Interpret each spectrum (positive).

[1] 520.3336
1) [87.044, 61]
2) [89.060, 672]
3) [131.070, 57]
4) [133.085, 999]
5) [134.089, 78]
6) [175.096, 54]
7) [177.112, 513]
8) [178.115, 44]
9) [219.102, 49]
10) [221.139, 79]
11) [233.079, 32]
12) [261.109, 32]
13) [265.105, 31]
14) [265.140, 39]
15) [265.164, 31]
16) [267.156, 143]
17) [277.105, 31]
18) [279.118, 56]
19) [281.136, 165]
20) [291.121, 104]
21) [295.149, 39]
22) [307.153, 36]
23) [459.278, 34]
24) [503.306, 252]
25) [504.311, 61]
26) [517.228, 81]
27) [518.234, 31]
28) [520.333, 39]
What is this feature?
C22H46O12, [M+NH4]+: undecaethylene glycol or an isomer (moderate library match). OCCOCCOCCOCCOCCOCCOCCOCCOCCOCCOCCO. It comes off at 3.2 min.
Annotated peaks: 87.044: C4H7O2+ | 89.060: C4H9O2+ | 131.070: C6H11O3+ | 133.085: C6H13O3+ | 175.096: C8H15O4+ | 177.112: C8H17O4+ | 221.139: C10H21O5+ | 503.306: C22H47O12+ (NH3 lost) | 520.333: C22H50NO12+ (precursor)

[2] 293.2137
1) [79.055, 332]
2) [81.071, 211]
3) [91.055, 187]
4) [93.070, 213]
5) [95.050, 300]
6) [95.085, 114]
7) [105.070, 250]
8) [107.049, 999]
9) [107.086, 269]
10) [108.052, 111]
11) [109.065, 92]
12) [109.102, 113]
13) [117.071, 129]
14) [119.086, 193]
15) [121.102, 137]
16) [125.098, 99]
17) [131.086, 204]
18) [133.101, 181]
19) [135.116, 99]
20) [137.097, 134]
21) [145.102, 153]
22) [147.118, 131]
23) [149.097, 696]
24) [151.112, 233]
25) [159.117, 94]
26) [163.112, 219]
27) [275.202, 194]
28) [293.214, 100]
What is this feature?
Composition C18H29O3+; not identified further. It comes off at 5.4 min.
Annotated peaks: 79.055: C6H7+ | 81.071: C6H9+ | 91.055: C7H7+ | 93.070: C7H9+ | 95.050: C6H7O+ (C12H22O2 lost) | 95.085: C7H11+ (C11H18O3 lost) | 105.070: C8H9+ (C10H20O3 lost) | 107.049: C7H7O+ (C11H22O2 lost) | 107.086: C8H11+ (C10H18O3 lost) | 109.065: C7H9O+ (C11H20O2 lost) | 109.102: C8H13+ (C10H16O3 lost) | 117.071: C9H9+ (C9H20O3 lost) | 119.086: C9H11+ (C9H18O3 lost) | 121.102: C9H13+ (C9H16O3 lost) | 125.098: C8H13O+ (C10H16O2 lost) | 131.086: C10H11+ (C8H18O3 lost) | 133.101: C10H13+ (C8H16O3 lost) | 135.116: C10H15+ (C8H14O3 lost) | 137.097: C9H13O+ (C9H16O2 lost) | 145.102: C11H13+ (C7H16O3 lost) | 147.118: C11H15+ (C7H14O3 lost) | 149.097: C10H13O+ (C8H16O2 lost) | 151.112: C10H15O+ (C8H14O2 lost) | 159.117: C12H15+ (C6H14O3 lost) | 163.112: C11H15O+ (C7H14O2 lost) | 275.202: C18H27O2+ (H2O lost) | 293.214: C18H29O3+ (precursor)

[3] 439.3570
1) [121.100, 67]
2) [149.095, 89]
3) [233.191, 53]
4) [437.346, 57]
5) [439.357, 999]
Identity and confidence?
Composition C30H47O2+; not identified further. It comes off at 9.1 min.
Structure candidates for C30H46O2 [M+H]+, most likely first: 14% Tetrabutyl ethylidenebisphenol, CC(c1cc(C(C)(C)C)cc(C(C)(C)C)c1O)c1cc(C(C)(C)C)cc(C(C)(C)C)c1O | 4% CC(C)C1=C2C3CCC4C5(C)CCC(=O)C(C)(C)C5CCC4(C)C3(C)CCC2(C)CC1=O | 3% 2,4-dibutyl-6-[1-(3,5-dibutyl-2-hydroxyphenyl)ethyl]phenol, CCCCc1cc(CCCC)c(O)c(C(C)c2cc(CCCC)cc(CCCC)c2O)c1 | 79% not listed
Annotated peaks: 121.100: C9H13+ | 149.095: C10H13O+ | 233.191: C16H25O+ | 439.357: C30H47O2+ (precursor)

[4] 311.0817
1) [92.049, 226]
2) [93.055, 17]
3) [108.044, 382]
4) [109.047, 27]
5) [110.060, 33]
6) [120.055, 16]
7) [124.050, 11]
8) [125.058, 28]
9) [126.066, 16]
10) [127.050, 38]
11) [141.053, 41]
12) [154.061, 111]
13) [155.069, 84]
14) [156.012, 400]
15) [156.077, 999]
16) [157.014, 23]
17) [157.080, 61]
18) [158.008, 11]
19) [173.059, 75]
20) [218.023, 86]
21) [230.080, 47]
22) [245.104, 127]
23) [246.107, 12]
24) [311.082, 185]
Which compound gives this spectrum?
Composition C12H15N4O4S+; not identified further. It comes off at 3.9 min.
Annotated peaks: 92.049: C6H6N+ | 108.044: C6H6NO+ | 154.061: C6H8N3O2+ (C6H7NO2S lost) | 156.012: C6H6NO2S+ (C6H9N3O2 lost) | 156.077: C6H10N3O2+ (C6H5NO2S lost) | 218.023: C6H8N3O4S+ (C6H7N lost) | 245.104: C12H13N4O2+ (H2O2S lost) | 311.082: C12H15N4O4S+ (precursor)

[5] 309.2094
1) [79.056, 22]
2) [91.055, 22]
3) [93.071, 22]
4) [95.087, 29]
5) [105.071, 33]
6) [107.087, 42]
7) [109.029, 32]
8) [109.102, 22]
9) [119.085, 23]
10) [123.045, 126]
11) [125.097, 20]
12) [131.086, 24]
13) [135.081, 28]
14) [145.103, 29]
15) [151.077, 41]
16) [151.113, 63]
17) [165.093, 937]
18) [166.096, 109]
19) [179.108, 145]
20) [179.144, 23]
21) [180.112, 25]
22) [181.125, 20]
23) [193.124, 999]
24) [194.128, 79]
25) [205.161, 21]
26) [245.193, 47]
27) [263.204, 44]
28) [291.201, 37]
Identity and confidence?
Ion C18H29O4+, likely [M+H]+ of C18H28O4; structure open. It comes off at 6.4 min.
Annotated peaks: 107.087: C8H11+ | 123.045: C7H7O2+ (C11H22O2 lost) | 151.077: C9H11O2+ (C9H18O2 lost) | 151.113: C10H15O+ (C8H14O3 lost) | 165.093: C10H13O2+ (C8H16O2 lost) | 179.108: C11H15O2+ (C7H14O2 lost) | 193.124: C12H17O2+ (C6H12O2 lost) | 263.204: C17H27O2+ (CH2O2 lost)

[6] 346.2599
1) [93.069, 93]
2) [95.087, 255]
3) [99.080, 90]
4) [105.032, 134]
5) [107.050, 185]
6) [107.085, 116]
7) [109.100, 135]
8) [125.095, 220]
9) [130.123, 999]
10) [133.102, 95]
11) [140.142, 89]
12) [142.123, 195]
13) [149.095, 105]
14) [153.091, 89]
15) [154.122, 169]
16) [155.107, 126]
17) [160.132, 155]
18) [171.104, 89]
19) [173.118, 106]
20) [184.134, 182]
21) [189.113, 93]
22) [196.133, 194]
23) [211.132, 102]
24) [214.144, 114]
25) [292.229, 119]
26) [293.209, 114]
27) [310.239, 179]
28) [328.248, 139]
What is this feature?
Ion C18H36NO5+, likely [M+H]+ of C18H35NO5; structure open. It comes off at 3.9 min.
Annotated peaks: 93.069: C7H9+ | 95.087: C7H11+ | 99.080: C6H11O+ | 105.032: C7H5O+ | 107.050: C7H7O+ | 107.085: C8H11+ | 109.100: C8H13+ | 125.095: C8H13O+ | 130.123: C7H16NO+ | 133.102: C10H13+ | 140.142: C9H18N+ | 142.123: C8H16NO+ | 149.095: C10H13O+ (C8H23NO4 lost) | 153.091: C9H13O2+ (C9H23NO3 lost) | 154.122: C9H16NO+ (C9H20O4 lost) | 155.107: C9H15O2+ (C9H21NO3 lost) | 160.132: C8H18NO2+ (C10H18O3 lost) | 173.118: C9H17O3+ (C9H19NO2 lost) | 184.134: C10H18NO2+ (C8H18O3 lost) | 189.113: C9H17O4+ (C9H19NO lost) | 214.144: C11H20NO3+ (C7H16O2 lost) | 292.229: C18H30NO2+ (3 H2O lost) | 293.209: C18H29O3+ (2 H2O + NH3 lost) | 310.239: C18H32NO3+ (2 H2O lost) | 328.248: C18H34NO4+ (H2O lost)

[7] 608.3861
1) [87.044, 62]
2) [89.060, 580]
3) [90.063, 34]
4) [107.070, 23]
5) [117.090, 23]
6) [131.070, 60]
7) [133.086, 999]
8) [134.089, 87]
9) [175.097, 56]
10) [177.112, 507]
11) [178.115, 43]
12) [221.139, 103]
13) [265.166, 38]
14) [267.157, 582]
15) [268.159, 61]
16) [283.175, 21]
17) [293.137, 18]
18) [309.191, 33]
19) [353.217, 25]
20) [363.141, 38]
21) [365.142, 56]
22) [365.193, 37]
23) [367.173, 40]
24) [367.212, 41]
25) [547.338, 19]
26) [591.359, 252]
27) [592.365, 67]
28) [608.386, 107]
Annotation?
C26H54O14, [M+NH4]+: HO-PEG13-OH or an isomer (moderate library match). OCCOCCOCCOCCOCCOCCOCCOCCOCCOCCOCCOCCOCCO. It comes off at 3.4 min.
Annotated peaks: 87.044: C4H7O2+ | 89.060: C4H9O2+ | 117.090: C6H13O2+ | 133.086: C6H13O3+ | 177.112: C8H17O4+ | 221.139: C10H21O5+ | 265.166: C12H25O6+ | 309.191: C14H29O7+ | 608.386: C26H58NO14+ (precursor)

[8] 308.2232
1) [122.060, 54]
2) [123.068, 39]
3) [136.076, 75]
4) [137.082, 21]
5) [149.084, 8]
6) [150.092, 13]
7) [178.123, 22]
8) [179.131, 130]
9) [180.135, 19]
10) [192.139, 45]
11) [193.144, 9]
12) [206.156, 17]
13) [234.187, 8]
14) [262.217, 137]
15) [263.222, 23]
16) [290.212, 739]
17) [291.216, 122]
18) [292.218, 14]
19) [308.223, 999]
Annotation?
Ion C18H30NO3+, likely [M+H]+ of C18H29NO3; structure open. Class: Pyridines and derivatives. It comes off at 4.2 min.
Annotated peaks: 122.060: C7H8NO+ (C11H22O2 lost) | 136.076: C8H10NO+ (C10H20O2 lost) | 192.139: C12H18NO+ (C6H12O2 lost) | 262.217: C17H28NO+ (CH2O2 lost) | 290.212: C18H28NO2+ (H2O lost) | 308.223: C18H30NO3+ (precursor)

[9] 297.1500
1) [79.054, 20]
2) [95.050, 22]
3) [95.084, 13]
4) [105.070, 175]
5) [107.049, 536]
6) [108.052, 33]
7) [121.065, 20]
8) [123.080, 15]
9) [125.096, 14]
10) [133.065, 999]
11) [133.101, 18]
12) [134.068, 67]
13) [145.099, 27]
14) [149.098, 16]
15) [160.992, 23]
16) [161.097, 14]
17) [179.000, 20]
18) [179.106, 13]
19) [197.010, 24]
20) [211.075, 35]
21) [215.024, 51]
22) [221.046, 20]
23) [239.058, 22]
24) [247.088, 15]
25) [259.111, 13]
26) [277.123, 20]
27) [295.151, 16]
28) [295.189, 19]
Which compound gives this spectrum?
Composition C19H21O3+; not identified further. Class: Diarylheptanoids. It comes off at 4.1 min.
Annotated peaks: 105.070: C8H9+ (C11H12O3 lost) | 107.049: C7H7O+ (C12H14O2 lost) | 133.065: C9H9O+ (C10H12O2 lost)

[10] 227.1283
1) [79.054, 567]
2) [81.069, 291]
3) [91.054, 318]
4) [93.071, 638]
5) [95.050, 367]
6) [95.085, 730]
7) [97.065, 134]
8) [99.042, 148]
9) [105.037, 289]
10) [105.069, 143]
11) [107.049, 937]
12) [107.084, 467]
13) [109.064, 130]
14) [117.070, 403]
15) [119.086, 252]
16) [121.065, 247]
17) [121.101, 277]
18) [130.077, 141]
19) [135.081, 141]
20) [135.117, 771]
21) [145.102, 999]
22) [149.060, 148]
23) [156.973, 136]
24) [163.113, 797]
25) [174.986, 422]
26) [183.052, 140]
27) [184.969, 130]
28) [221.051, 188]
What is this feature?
Ion C12H19O4+, likely [M+H]+ of C12H18O4; structure open. It comes off at 4.1 min.
Annotated peaks: 79.054: C6H7+ (C6H12O4 lost) | 81.069: C6H9+ (C6H10O4 lost) | 91.054: C7H7+ (C5H12O4 lost) | 93.071: C7H9+ (C5H10O4 lost) | 95.050: C6H7O+ (C6H12O3 lost) | 95.085: C7H11+ (C5H8O4 lost) | 97.065: C6H9O+ (C6H10O3 lost) | 105.069: C8H9+ (C4H10O4 lost) | 107.049: C7H7O+ (C5H12O3 lost) | 107.084: C8H11+ (C4H8O4 lost) | 109.064: C7H9O+ (C5H10O3 lost) | 117.070: C9H9+ (C3H10O4 lost) | 119.086: C9H11+ (C3H8O4 lost) | 121.065: C8H9O+ (C4H10O3 lost) | 121.101: C9H13+ (C3H6O4 lost) | 135.081: C9H11O+ (C3H8O3 lost) | 135.117: C10H15+ (C2H4O4 lost) | 145.102: C11H13+ (CH6O4 lost) | 149.060: C9H9O2+ (C3H10O2 lost) | 163.113: C11H15O+ (CH2O2 + H2O lost)

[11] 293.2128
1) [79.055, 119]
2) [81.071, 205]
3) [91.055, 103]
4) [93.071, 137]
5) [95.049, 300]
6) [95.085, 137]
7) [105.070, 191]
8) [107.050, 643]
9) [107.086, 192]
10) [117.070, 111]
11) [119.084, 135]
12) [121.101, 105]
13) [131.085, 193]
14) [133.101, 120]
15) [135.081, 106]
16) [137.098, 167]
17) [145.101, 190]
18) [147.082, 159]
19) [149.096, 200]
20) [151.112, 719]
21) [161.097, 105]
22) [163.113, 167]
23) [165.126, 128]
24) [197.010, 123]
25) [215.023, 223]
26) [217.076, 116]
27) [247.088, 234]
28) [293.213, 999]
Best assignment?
Composition C18H29O3+; not identified further. It comes off at 4.9 min.
Annotated peaks: 79.055: C6H7+ | 81.071: C6H9+ | 91.055: C7H7+ | 93.071: C7H9+ | 95.049: C6H7O+ (C12H22O2 lost) | 95.085: C7H11+ (C11H18O3 lost) | 105.070: C8H9+ (C10H20O3 lost) | 107.050: C7H7O+ (C11H22O2 lost) | 107.086: C8H11+ (C10H18O3 lost) | 117.070: C9H9+ (C9H20O3 lost) | 119.084: C9H11+ (C9H18O3 lost) | 121.101: C9H13+ (C9H16O3 lost) | 131.085: C10H11+ (C8H18O3 lost) | 133.101: C10H13+ (C8H16O3 lost) | 135.081: C9H11O+ (C9H18O2 lost) | 137.098: C9H13O+ (C9H16O2 lost) | 145.101: C11H13+ (C7H16O3 lost) | 147.082: C10H11O+ (C8H18O2 lost) | 149.096: C10H13O+ (C8H16O2 lost) | 151.112: C10H15O+ (C8H14O2 lost) | 161.097: C11H13O+ (C7H16O2 lost) | 163.113: C11H15O+ (C7H14O2 lost) | 165.126: C11H17O+ (C7H12O2 lost) | 293.213: C18H29O3+ (precursor)

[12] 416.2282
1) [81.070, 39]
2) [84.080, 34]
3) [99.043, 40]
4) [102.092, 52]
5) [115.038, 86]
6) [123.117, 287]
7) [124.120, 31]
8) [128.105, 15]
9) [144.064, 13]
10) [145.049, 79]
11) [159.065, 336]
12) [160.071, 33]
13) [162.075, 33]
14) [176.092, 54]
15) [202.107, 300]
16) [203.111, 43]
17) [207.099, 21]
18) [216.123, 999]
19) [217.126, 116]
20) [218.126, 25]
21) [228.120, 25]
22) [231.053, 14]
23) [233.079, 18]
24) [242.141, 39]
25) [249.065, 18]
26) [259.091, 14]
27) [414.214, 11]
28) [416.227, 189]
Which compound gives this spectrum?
Ion C20H34NO8+, likely [M+H]+ of C20H33NO8; structure open. It comes off at 2.9 min.
Structure candidates for C20H33NO8 [M+H]+, most likely first: 17% COC(=O)CCC(=O)OCCN1C(C)(C)CC(OC(=O)CCC(=O)O)CC1(C)C (in silico) | 83% not listed
Annotated peaks: 99.043: C5H7O2+ | 102.092: C5H12NO+ | 115.038: C5H7O3+ | 123.117: C9H15+ | 145.049: C6H9O4+ | 159.065: C7H11O4+ | 176.092: C7H14NO4+ | 202.107: C9H16NO4+ | 216.123: C10H18NO4+ | 416.227: C20H34NO8+ (precursor)

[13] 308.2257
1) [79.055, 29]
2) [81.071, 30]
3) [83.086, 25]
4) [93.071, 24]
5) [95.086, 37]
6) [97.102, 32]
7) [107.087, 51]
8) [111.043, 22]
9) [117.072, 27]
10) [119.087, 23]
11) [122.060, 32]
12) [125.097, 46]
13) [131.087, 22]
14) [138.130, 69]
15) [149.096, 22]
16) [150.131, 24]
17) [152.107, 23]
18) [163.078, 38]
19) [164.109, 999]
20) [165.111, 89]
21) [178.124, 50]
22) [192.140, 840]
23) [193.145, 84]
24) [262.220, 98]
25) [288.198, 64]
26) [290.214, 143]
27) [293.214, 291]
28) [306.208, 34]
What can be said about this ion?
Ion C18H30NO3+, likely [M+H]+ of C18H29NO3; structure open. It comes off at 6.3 min.
Structure candidates for C18H29NO3 [M+H]+, most likely first: 15% CCCCCc1ccc(C(=O)CCCCCCCC(=O)O)[nH]1 (in silico) | 85% not listed
Annotated peaks: 107.087: C8H11+ | 125.097: C8H13O+ (C10H17NO2 lost) | 164.109: C10H14NO+ (C8H16O2 lost) | 178.124: C11H16NO+ (C7H14O2 lost) | 192.140: C12H18NO+ (C6H12O2 lost) | 262.220: C17H28NO+ (CH2O2 lost) | 290.214: C18H28NO2+ (H2O lost)

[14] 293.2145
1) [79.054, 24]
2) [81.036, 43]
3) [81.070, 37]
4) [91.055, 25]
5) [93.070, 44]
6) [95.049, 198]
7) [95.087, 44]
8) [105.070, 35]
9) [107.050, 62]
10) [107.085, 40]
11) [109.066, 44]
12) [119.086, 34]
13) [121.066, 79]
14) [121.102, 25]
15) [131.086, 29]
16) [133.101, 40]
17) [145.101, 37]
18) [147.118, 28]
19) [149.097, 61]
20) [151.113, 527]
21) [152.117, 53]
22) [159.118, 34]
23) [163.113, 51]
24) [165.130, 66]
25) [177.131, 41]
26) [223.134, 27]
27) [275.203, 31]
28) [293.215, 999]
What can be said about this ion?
Composition C18H29O3+; not identified further. It comes off at 6.2 min.
Annotated peaks: 79.054: C6H7+ | 81.070: C6H9+ | 91.055: C7H7+ | 93.070: C7H9+ | 95.049: C6H7O+ (C12H22O2 lost) | 95.087: C7H11+ (C11H18O3 lost) | 105.070: C8H9+ (C10H20O3 lost) | 107.050: C7H7O+ (C11H22O2 lost) | 107.085: C8H11+ (C10H18O3 lost) | 109.066: C7H9O+ (C11H20O2 lost) | 119.086: C9H11+ (C9H18O3 lost) | 121.066: C8H9O+ (C10H20O2 lost) | 121.102: C9H13+ (C9H16O3 lost) | 131.086: C10H11+ (C8H18O3 lost) | 133.101: C10H13+ (C8H16O3 lost) | 145.101: C11H13+ (C7H16O3 lost) | 147.118: C11H15+ (C7H14O3 lost) | 149.097: C10H13O+ (C8H16O2 lost) | 151.113: C10H15O+ (C8H14O2 lost) | 159.118: C12H15+ (C6H14O3 lost) | 163.113: C11H15O+ (C7H14O2 lost) | 223.134: C13H19O3+ (C5H10 lost) | 275.203: C18H27O2+ (H2O lost) | 293.215: C18H29O3+ (precursor)

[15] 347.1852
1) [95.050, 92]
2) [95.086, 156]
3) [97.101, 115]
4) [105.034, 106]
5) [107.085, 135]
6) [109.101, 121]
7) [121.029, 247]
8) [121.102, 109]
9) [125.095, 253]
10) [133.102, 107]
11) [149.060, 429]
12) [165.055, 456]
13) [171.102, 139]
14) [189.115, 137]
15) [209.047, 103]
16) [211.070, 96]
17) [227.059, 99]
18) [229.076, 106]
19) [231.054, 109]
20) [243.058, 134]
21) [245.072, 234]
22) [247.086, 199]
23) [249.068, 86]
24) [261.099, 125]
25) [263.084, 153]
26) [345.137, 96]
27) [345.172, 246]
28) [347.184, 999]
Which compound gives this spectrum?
Composition C20H27O5+; not identified further. It comes off at 5.2 min.
Annotated peaks: 95.050: C6H7O+ | 95.086: C7H11+ | 97.101: C7H13+ | 105.034: C7H5O+ | 107.085: C8H11+ | 109.101: C8H13+ | 121.029: C7H5O2+ | 121.102: C9H13+ | 125.095: C8H13O+ | 133.102: C10H13+ | 149.060: C9H9O2+ (C11H18O3 lost) | 165.055: C9H9O3+ (C11H18O2 lost) | 171.102: C9H15O3+ (C11H12O2 lost) | 189.115: C9H17O4+ (C11H10O lost) | 209.047: C10H9O5+ (C10H18 lost) | 347.184: C20H27O5+ (precursor)

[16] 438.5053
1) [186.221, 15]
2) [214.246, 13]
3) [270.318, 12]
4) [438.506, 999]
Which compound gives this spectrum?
Composition C30H64N+; not identified further. Class: Organonitrogen compounds. It comes off at 10.3 min.
Annotated peaks: 186.221: C12H28N+ | 270.318: C18H40N+ (C12H24 lost) | 438.506: C30H64N+ (precursor)

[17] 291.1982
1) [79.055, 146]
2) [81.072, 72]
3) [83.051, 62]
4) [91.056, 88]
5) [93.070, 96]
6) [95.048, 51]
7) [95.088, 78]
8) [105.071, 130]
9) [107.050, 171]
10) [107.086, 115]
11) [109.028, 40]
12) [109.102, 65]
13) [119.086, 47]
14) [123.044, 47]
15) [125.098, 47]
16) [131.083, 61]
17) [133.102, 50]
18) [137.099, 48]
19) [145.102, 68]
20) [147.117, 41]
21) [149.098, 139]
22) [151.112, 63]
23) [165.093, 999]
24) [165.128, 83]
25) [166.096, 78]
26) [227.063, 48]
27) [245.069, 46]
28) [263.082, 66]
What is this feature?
Composition C18H27O3+; not identified further. It comes off at 6.4 min.
Annotated peaks: 79.055: C6H7+ | 81.072: C6H9+ | 83.051: C5H7O+ | 91.056: C7H7+ | 93.070: C7H9+ (C11H18O3 lost) | 95.048: C6H7O+ (C12H20O2 lost) | 105.071: C8H9+ (C10H18O3 lost) | 107.050: C7H7O+ (C11H20O2 lost) | 107.086: C8H11+ (C10H16O3 lost) | 109.028: C6H5O2+ (C12H22O lost) | 109.102: C8H13+ (C10H14O3 lost) | 119.086: C9H11+ (C9H16O3 lost) | 123.044: C7H7O2+ (C11H20O lost) | 125.098: C8H13O+ (C10H14O2 lost) | 133.102: C10H13+ (C8H14O3 lost) | 145.102: C11H13+ (C7H14O3 lost) | 147.117: C11H15+ (C7H12O3 lost) | 151.112: C10H15O+ (C8H12O2 lost) | 165.093: C10H13O2+ (C8H14O lost) | 165.128: C11H17O+ (C7H10O2 lost)

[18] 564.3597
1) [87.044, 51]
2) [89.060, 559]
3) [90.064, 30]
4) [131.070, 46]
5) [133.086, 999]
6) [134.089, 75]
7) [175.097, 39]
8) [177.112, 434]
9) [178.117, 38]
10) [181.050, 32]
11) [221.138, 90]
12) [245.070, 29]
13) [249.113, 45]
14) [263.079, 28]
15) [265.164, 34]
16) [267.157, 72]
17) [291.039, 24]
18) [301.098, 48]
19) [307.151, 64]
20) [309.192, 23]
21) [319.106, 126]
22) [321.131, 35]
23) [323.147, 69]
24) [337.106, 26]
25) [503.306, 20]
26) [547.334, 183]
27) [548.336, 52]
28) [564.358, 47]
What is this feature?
Tentative: dodecaethylene glycol (C24H50O13, [M+NH4]+), OCCOCCOCCOCCOCCOCCOCCOCCOCCOCCOCCOCCO, or a close isomer. Belongs to Organic oxygen compounds / Organooxygen compounds. It comes off at 3.3 min.
Annotated peaks: 87.044: C4H7O2+ | 89.060: C4H9O2+ | 131.070: C6H11O3+ | 133.086: C6H13O3+ | 175.097: C8H15O4+ | 177.112: C8H17O4+ | 221.138: C10H21O5+ | 265.164: C12H25O6+ | 309.192: C14H29O7+ | 503.306: C22H47O12+ (C2H7NO lost) | 547.334: C24H51O13+ (NH3 lost) | 564.358: C24H54NO13+ (precursor)

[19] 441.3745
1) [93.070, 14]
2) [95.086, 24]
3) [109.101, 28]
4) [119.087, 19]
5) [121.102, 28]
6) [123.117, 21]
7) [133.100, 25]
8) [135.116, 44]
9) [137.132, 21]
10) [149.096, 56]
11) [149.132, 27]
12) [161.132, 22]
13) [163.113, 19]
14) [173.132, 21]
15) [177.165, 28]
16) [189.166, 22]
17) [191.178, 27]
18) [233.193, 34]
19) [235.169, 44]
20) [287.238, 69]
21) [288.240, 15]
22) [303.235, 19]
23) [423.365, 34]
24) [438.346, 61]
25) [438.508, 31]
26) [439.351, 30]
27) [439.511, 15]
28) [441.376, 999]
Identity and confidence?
[M+H]+ of C30H48O2. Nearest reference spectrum 11-oxo-alpha-amyrin, CC1CCC2(C)CCC3(C)C(=CC(=O)C4C5(C)CCC(O)C(C)(C)C5CCC43C)C2C1C; the fit is partial, so an isomer is as likely. (Lipids and lipid-like molecules / Prenol lipids). It comes off at 8.9 min.
Annotated peaks: 93.070: C7H9+ | 95.086: C7H11+ | 109.101: C8H13+ | 119.087: C9H11+ | 121.102: C9H13+ | 123.117: C9H15+ | 133.100: C10H13+ | 135.116: C10H15+ | 137.132: C10H17+ | 149.096: C10H13O+ | 149.132: C11H17+ | 161.132: C12H17+ | 163.113: C11H15O+ | 177.165: C13H21+ | 189.166: C14H21+ | 191.178: C14H23+ | 233.193: C16H25O+ | 235.169: C15H23O2+ | 287.238: C20H31O+ (C10H18O lost) | 423.365: C30H47O+ (H2O lost) | 441.376: C30H49O2+ (precursor)

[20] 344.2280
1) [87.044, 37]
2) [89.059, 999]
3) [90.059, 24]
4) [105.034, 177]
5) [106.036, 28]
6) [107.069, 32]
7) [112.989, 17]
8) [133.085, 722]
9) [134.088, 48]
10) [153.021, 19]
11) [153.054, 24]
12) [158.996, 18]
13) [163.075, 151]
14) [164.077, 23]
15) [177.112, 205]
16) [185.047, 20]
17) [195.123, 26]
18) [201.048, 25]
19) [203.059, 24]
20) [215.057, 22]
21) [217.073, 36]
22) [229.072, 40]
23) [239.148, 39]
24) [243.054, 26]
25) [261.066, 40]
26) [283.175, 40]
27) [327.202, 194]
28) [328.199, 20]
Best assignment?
heptaethylene glycol, OCCOCCOCCOCCOCCOCCOCCO; C14H30O8, [M+NH4]+. No standard was run. Class: Organooxygen compounds. It comes off at 2.6 min.
Structure candidates for C14H30O8 [M+NH4]+, most likely first: 93% heptaethylene glycol, OCCOCCOCCOCCOCCOCCOCCO | 7% not listed
Annotated peaks: 89.059: C4H9O2+ from *CCOCCO | 105.034: C7H5O+ | 133.085: C6H13O3+ from *CCOCCOCCO | 163.075: C10H11O2+ (C4H23NO6 lost) | 177.112: C8H17O4+ from *CCOCCOCCOCCO | 327.202: C14H31O8+ (NH3 lost)

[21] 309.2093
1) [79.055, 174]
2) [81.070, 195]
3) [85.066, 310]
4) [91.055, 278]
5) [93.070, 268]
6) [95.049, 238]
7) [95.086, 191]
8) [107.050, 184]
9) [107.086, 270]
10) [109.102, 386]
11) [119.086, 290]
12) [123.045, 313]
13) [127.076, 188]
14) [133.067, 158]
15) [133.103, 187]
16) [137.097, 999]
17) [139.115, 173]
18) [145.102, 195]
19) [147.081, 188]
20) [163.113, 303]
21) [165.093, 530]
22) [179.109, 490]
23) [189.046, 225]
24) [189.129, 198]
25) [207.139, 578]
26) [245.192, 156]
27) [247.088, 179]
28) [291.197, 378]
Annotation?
Composition C18H29O4+; not identified further. It comes off at 5.8 min.
Annotated peaks: 79.055: C6H7+ | 81.070: C6H9+ | 85.066: C5H9O+ | 91.055: C7H7+ | 93.070: C7H9+ | 95.049: C6H7O+ | 95.086: C7H11+ | 107.050: C7H7O+ | 107.086: C8H11+ | 109.102: C8H13+ | 119.086: C9H11+ (C9H18O4 lost) | 123.045: C7H7O2+ (C11H22O2 lost) | 127.076: C7H11O2+ (C11H18O2 lost) | 133.067: C9H9O+ (C9H20O3 lost) | 133.103: C10H13+ (C8H16O4 lost) | 137.097: C9H13O+ (C9H16O3 lost) | 145.102: C11H13+ (C7H16O4 lost) | 147.081: C10H11O+ (C8H18O3 lost) | 163.113: C11H15O+ (C7H14O3 lost) | 165.093: C10H13O2+ (C8H16O2 lost) | 189.129: C13H17O+ (C5H12O3 lost) | 207.139: C13H19O2+ (C5H10O2 lost) | 245.192: C17H25O+ (CH2O2 + H2O lost) | 291.197: C18H27O3+ (H2O lost)

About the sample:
Organism: Homo sapiens
MS platform: impact
Study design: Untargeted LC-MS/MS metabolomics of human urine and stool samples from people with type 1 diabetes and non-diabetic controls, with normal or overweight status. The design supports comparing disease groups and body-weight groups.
This injection: material: Stool; method: C18 RP-UHPLC, positive mode, Bruker Maxis Impact
Study: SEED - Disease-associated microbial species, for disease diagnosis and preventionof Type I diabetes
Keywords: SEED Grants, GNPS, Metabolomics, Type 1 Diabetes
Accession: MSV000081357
